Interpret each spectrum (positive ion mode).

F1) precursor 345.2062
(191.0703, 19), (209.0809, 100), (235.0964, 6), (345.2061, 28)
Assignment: The ion is C21H29O4+. (p = 0.99).
Peaks:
- m/z 191.0703 C11H11O3+
- m/z 209.0809 C11H13O4+
- m/z 235.0964 C13H15O4+
- m/z 345.2061 C21H29O4+ precursor

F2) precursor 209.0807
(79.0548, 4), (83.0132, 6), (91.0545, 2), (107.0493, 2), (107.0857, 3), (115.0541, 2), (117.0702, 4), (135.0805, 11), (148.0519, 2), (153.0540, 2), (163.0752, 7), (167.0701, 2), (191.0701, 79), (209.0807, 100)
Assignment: The ion is C11H13O4+. (p = 1.00).
Peaks:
- m/z 79.0548 C6H7+
- m/z 83.0132 C4H3O2+
- m/z 107.0857 C8H11+
- m/z 117.0702 C9H9+
- m/z 135.0805 C9H11O+
- m/z 163.0752 C10H11O2+
- m/z 191.0701 C11H11O3+
- m/z 209.0807 C11H13O4+ precursor

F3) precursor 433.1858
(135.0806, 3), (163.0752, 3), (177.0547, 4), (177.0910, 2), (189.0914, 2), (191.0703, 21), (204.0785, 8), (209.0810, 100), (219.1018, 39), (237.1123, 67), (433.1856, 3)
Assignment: C23H29O8+; most likely C23H28O8 as [M+H]+. No structure assigned. (p = 0.96).
Ranked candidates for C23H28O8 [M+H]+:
- Aspidin AB, CCCC(=O)c1c(O)c(CC2=C(O)C(C)(C)C(=O)C(C(C)=O)=C2O)c(O)c(C)c1OC 4%
- COc1c(C)c(O)c(C(C)=O)c(O)c1Cc1c(O)c(C(=O)C(C)C)c(O)c(C)c1OC 4%
- CCCC(=O)c1c(O)c(C)c(OC)c(Cc2c(O)c(C(C)=O)c(O)c(C)c2OC)c1O (in silico) 3%
- something else 89%
Peaks:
- m/z 191.0703 C11H11O3+
- m/z 209.0810 C11H13O4+
- m/z 219.1018 C13H15O3+
- m/z 237.1123 C13H17O4+
- m/z 433.1856 C23H29O8+ precursor

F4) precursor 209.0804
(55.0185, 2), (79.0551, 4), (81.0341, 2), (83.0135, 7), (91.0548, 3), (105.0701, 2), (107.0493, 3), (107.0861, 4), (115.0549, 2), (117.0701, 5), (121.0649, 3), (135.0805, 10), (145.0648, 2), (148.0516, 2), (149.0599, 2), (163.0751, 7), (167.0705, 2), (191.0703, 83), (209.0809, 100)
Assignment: Level 3: related to the [M+H]+ ion of 1-acetyl-2,4-dimethoxybenzene, COc1ccc(C(C)=O)c(OC)c1, with +CO (+27.9949 Da). Formula C11H12O4, [M+H]+. The formula is firmer than the structure. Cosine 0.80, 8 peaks.
Peaks:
- m/z 105.0701 C8H9+
- m/z 107.0493 C7H7O+
- m/z 121.0649 C8H9O+
- m/z 135.0805 C9H11O+
- m/z 149.0599 C9H9O2+
- m/z 163.0751 C10H11O2+
- m/z 167.0705 C9H11O3+
- m/z 191.0703 C11H11O3+
- m/z 209.0809 C11H13O4+ precursor

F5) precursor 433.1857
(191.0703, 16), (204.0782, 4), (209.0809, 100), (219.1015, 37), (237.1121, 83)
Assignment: C23H29O8+; most likely C23H28O8 as [M+H]+. No structure assigned. (p = 0.99).
Ranked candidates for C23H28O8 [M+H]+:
- Aspidin AB, CCCC(=O)c1c(O)c(CC2=C(O)C(C)(C)C(=O)C(C(C)=O)=C2O)c(O)c(C)c1OC 7%
- CCCC(=O)c1c(O)c(C)c(O)c(CC2=C(O)C(C)(C)C(=O)C(C(C)=O)=C2O)c1OC 5%
- COc1c(C)c(O)c(C(C)=O)c(O)c1Cc1c(O)c(C(=O)C(C)C)c(O)c(C)c1OC 4%
- something else 84%
Peaks:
- m/z 191.0703 C11H11O3+
- m/z 209.0809 C11H13O4+
- m/z 219.1015 C13H15O3+
- m/z 237.1121 C13H17O4+

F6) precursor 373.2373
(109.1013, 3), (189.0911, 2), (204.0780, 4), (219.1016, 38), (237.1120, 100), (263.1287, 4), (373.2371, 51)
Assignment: The ion is C23H33O4+. (p = 1.00).
Peaks:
- m/z 219.1016 C13H15O3+
- m/z 237.1120 C13H17O4+
- m/z 263.1287 C15H19O4+
- m/z 373.2371 C23H33O4+ precursor

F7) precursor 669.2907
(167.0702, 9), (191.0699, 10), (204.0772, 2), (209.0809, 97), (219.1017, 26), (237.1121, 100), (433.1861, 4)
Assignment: C36H45O12+; most likely C36H44O12 as [M+H]+. No structure assigned. (p = 0.96).
Ranked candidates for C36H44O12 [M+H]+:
- Filixic acid BBB, CCCC(=O)C1=C(O)C(Cc2c(O)c(CC3=C(O)C(C)(C)C(=O)C(C(=O)CCC)=C3O)c(O)c(C(=O)CCC)c2O)=C(O)C(C)(C)C1=O 35%
- onind, CC(C)C(=O)C1=C(O)C(Cc2c(O)c(CC3=C(O)C(C)(C)C(=O)C(C(=O)C(C)C)=C3O)c(O)c(C(=O)C(C)C)c2O)=C(O)C(C)(C)C1=O 9%
- CCCC(=O)C1=C(O)C(C)(C)C(O)=C(Cc2c(O)c(Cc3c(O)c(C(=O)CCC)c(O)c(C)c3OC)c(O)c(C(=O)CCC)c2O)C1=O 7%
- Filixsaure, CCCC(=O)C1=C(O)C(Cc2c(O)c(Cc3c(O)c(C)c(OC)c(C(=O)CCC)c3O)c(O)c(C(=O)CCC)c2O)=C(O)C(C)(C)C1=O 5%
- something else 44%
Peaks:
- m/z 167.0702 C9H11O3+
- m/z 191.0699 C11H11O3+
- m/z 209.0809 C11H13O4+
- m/z 219.1017 C13H15O3+
- m/z 237.1121 C13H17O4+
- m/z 433.1861 C23H29O8+

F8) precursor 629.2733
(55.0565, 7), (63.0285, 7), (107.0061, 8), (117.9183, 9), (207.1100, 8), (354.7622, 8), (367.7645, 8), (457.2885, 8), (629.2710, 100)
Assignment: No annotation.

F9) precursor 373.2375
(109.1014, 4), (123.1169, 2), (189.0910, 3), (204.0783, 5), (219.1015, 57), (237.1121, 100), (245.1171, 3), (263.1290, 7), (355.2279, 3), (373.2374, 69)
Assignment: The ion is C23H33O4+. (p = 1.00).
Peaks:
- m/z 219.1015 C13H15O3+
- m/z 237.1121 C13H17O4+
- m/z 263.1290 C15H19O4+
- m/z 373.2374 C23H33O4+ precursor

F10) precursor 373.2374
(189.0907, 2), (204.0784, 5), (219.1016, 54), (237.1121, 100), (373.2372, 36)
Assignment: The ion is C23H33O4+. (p = 1.00).
Peaks:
- m/z 219.1016 C13H15O3+
- m/z 237.1121 C13H17O4+
- m/z 373.2372 C23H33O4+ precursor

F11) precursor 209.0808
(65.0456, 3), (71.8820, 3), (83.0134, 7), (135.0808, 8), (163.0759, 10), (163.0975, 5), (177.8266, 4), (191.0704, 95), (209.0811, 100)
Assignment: The ion is C11H13O4+. (p = 1.00).
Peaks:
- m/z 83.0134 C4H3O2+
- m/z 135.0808 C9H11O+
- m/z 163.0759 C10H11O2+
- m/z 191.0704 C11H11O3+
- m/z 209.0811 C11H13O4+ precursor

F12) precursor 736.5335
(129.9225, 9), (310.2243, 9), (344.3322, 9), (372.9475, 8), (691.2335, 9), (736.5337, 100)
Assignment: No annotation.

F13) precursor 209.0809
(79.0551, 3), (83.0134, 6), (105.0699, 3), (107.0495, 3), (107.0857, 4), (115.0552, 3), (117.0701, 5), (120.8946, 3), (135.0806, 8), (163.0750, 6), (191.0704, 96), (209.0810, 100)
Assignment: C11H13O4+; most likely C11H12O4 as [M+H]+. No structure assigned. (p = 0.94).
Peaks:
- m/z 83.0134 C4H3O2+
- m/z 107.0857 C8H11+
- m/z 117.0701 C9H9+
- m/z 135.0806 C9H11O+
- m/z 163.0750 C10H11O2+
- m/z 191.0704 C11H11O3+
- m/z 209.0810 C11H13O4+ precursor
